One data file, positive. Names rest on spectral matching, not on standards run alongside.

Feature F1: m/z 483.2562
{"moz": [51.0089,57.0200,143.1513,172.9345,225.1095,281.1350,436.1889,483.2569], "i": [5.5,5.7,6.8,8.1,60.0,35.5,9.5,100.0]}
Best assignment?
Unassigned. It comes off at 5.3 min.

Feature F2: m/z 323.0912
{"moz": [259.0751,263.0702,277.0857,281.0805,287.0701,305.0806,323.0910], "i": [2.6,3.4,25.8,7.9,3.3,100.0,23.2], "annotation": ["C18H11O2+ loss of CH2O2 + H2O","C17H11O3+ loss of C2H4O2","C18H13O3+ loss of CH2O2","C17H13O4+ loss of C2H2O","C19H11O3+ loss of 2 H2O","C19H13O4+ loss of H2O","precursor"]}
What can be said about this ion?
Neutral formula C19H14O5 ([M+H]+); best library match Tetrangomycin, SMILES c12cccc(O)c1C(=O)c1ccc3c(c1C2=O)C(=O)CC(C)(O)C3. It comes off at 5.3 min.

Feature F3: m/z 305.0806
{"moz": [121.0281,231.0805,235.0746,249.0905,259.0757,262.0614,263.0703,277.0857,287.0698,305.0806], "i": [4.1,9.6,3.0,4.0,11.2,8.3,5.2,52.1,10.8,100.0], "annotation": ["C7H5O2+","C17H11O+ loss of C2H2O3","C16H11O2+ loss of C3H2O2","C17H13O2+ loss of C2O2","C18H11O2+ loss of CH2O2","C17H10O3+•","C17H11O3+ loss of C2H2O","C18H13O3+ loss of CO","C19H11O3+ loss of H2O","precursor"]}
Best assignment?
The ion is C19H13O4+. Confidence 1.00. It comes off at 5.3 min.

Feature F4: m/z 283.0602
{"moz": [60.0005,125.0886,171.7943,181.0856,220.7435,225.0549,253.0493,269.8878,283.0600], "i": [1.1,1.3,1.3,2.0,1.3,12.9,16.3,1.3,100.0], "annotation": ["","","","","","C14H9O3+ loss of C2H2O2","C15H9O4+ loss of CH2O","","precursor"]}
What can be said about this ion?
C16H11O5+; most likely C16H10O5 as [M+H]+. No structure assigned. Confidence 0.97. It comes off at 5.6 min.
Ranked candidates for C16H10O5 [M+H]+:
  Pseudobaptigenin, O=c1c(-c2ccc3c(c2)OCO3)coc2cc(O)ccc12 48%
  Dehydromaackiain, Oc1ccc2c(c1)OCc1c-2oc2cc3c(cc12)OCO3 4%
  3-(1,3-benzodioxol-5-yl)-6-hydroxychromen-2-one, O=c1oc2ccc(O)cc2cc1-c1ccc2c(c1)OCO2 3%
  not listed 45%

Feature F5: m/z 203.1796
{"moz": [81.0700,95.0855,105.0699,107.0855,109.1012,119.0856,133.1011,147.1168,161.1325,203.1794], "i": [13.7,42.5,11.6,29.0,20.5,11.6,15.3,33.3,11.5,100.0], "annotation": ["C6H9+","C7H11+","C8H9+ loss of C7H14","C8H11+ loss of C7H12","C8H13+ loss of C7H10","C9H11+ loss of C6H12","C10H13+ loss of C5H10","C11H15+ loss of C4H8","C12H17+ loss of C3H6","precursor"]}
Annotation?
The ion is C15H23+. Confidence 1.00. It comes off at 5.6 min.

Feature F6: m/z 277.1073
{"moz": [187.0382,190.0628,229.0860,244.1095,245.0807,277.1068], "i": [3.2,2.3,29.3,3.0,100.0,14.8], "annotation": ["","","C14H13O3+ loss of CH4O2","","C14H13O4+ loss of CH4O","precursor"]}
Annotation?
C15H17O5+; most likely C15H16O5 as [M+H]+. No structure assigned. Confidence 0.98. It comes off at 5.7 min.
Ranked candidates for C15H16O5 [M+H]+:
  C=C(C)C(Cc1cc2ccc(=O)oc2cc1OC)OO 8%
  COc1cc2oc(=O)ccc2cc1C=CC(C)(C)OO (in silico) 7%
  not listed 85%

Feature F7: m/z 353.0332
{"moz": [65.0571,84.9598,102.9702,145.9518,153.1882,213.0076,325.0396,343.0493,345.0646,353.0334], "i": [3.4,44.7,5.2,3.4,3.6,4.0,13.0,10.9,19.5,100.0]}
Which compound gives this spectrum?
Unknown. It comes off at 5.8 min.

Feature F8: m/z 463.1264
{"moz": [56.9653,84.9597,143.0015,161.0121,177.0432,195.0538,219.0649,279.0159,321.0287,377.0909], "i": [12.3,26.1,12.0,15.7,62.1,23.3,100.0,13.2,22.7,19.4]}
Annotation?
Not annotated. It comes off at 5.8 min.

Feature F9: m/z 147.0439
{"moz": [84.0810,91.0542,119.0491,122.0191,123.9643,124.0149,137.0117,142.0253,147.0439], "i": [2.0,40.1,100.0,2.1,6.7,44.2,2.3,6.2,86.1], "annotation": ["","C7H7+ loss of C2O2","C8H7O+ loss of CO","","","","","","precursor"]}
What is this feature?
The ion is C9H7O2+. Confidence 1.00. It comes off at 5.8 min.

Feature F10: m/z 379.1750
{"moz": [55.9896,175.0385,191.0333,205.0493,206.0570,259.0967,277.1065,331.7857,379.1740], "i": [4.4,7.5,9.0,36.9,34.2,18.4,49.8,5.1,100.0], "annotation": ["","C10H7O3+","C10H7O4+","C11H9O4+","C11H10O4+•","C15H15O4+","C15H17O5+","","precursor"]}
What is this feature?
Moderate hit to [1,3-dihydroxy-1-(7-methoxy-2-oxochromen-6-yl)-3-methylbutan-2-yl] 3-methylbutanoate, COc1cc2oc(=O)ccc2cc1C(O)C(OC(=O)CC(C)C)C(C)(C)O; C20H26O7 as [M+H]+. The formula is firmer than the structure. Class: Coumarins and derivatives. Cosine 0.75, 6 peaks. It comes off at 6.0 min.

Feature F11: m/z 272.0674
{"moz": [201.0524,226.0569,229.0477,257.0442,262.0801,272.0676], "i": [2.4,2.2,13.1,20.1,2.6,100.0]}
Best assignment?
Unknown. It comes off at 6.5 min.

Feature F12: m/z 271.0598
{"moz": [200.0467,215.0702,228.0416,242.2013,243.0653,261.0757,271.0601], "i": [11.2,11.9,100.0,2.2,17.3,33.8,49.3], "annotation": ["C12H8O3+•","C13H11O3+ loss of C2O2","C13H8O4+•","","C14H11O4+ loss of CO","","precursor"]}
Which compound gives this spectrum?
The ion is C15H11O5+. Confidence 0.98. It comes off at 6.5 min.

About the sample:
MS platform: Q Exactive
Preparation in this study: Natural product library plates analysed by LC-MS/MS, Q Exactive, positive ionisation mode.
Material: natural product library plate
Method: Q Exactive, positive mode
Project: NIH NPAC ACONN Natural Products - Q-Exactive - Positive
Keywords: Natural Products
Repository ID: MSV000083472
